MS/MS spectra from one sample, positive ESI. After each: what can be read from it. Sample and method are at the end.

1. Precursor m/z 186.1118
[41.039, 4.81] C3H5+ loss of C6H11NO3 | [57.070, 28.71] C4H9+ loss of C5H7NO3 | [67.055, 12.84] C5H7+ loss of C4H9NO3 | [74.061, 9.41] | [74.096, 12.48] C4H12N+ loss of C5H4O3
[86.060, 9.61] C4H8NO+ loss of C5H8O2 | [95.049, 15.84] C6H7O+ loss of C3H9NO2 | [113.061, 5.23] | [126.091, 45.21] C7H12NO+ loss of C2H4O2 | [130.159, 23.05]
[138.052, 5.38] | [140.107, 4.71] C8H14NO+ loss of CH2O2 | [168.101, 51.32] C9H14NO2+ loss of H2O | [186.111, 100.00] precursor
Identity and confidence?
Ion formula C9H16NO3+; adduct and structure open. It comes off at 18.2 min.

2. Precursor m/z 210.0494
[44.050, 21.46] C2H6N+ loss of C6H5ClF2O | [84.080, 60.84] C5H10N+ loss of C3HClF2O | [84.115, 2.65] | [118.994, 47.71] | [137.077, 36.08] C6H11F2O+ loss of C2ClN
[192.104, 24.16] | [210.048, 100.00] precursor
What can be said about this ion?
Formula C8H10ClF2NO ([M+H]+), rings plus double bonds: 3. No structure assigned. It comes off at 18.5 min.

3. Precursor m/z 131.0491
[57.070, 7.70] | [58.073, 3.66] | [59.035, 2.43] | [67.946, 2.08] | [77.039, 68.26] C6H5+ loss of C3H2O
[102.045, 12.46] | [103.054, 100.00] C8H7+ loss of CO | [104.057, 6.88]
What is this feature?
Ion formula C9H7O+; adduct and structure open. It comes off at 19.4 min.

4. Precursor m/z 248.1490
[55.054, 7.54] | [60.080, 18.80] C3H10N+ loss of C8H12O5 | [85.028, 100.00] C4H5O2+ loss of C7H17NO3 | [103.039, 19.60] C4H7O3+ loss of C7H15NO2 | [124.084, 4.33]
[125.087, 9.92] | [125.109, 2.34] | [144.103, 8.29] | [189.072, 3.47]
Annotation?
C11H21NO5, seen as [M+H]+: CAR 4:0;O. Only the carbons, unsaturation and extra oxygens of the chain are known. (acylcarnitine). It comes off at 21.3 min.

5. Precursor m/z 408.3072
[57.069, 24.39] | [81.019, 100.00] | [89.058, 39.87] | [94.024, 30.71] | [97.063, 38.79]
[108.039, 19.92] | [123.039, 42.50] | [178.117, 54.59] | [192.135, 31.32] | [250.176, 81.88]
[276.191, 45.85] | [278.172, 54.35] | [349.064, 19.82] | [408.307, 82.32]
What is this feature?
Unknown. It comes off at 22.7 min.

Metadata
Sample origin: Homo sapiens
MS platform: 6545 Q-TOF LC/MS
Study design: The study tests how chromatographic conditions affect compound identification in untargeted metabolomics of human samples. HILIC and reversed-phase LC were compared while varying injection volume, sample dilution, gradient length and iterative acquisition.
Sample metadata: dose: 20 uL injection
Dataset: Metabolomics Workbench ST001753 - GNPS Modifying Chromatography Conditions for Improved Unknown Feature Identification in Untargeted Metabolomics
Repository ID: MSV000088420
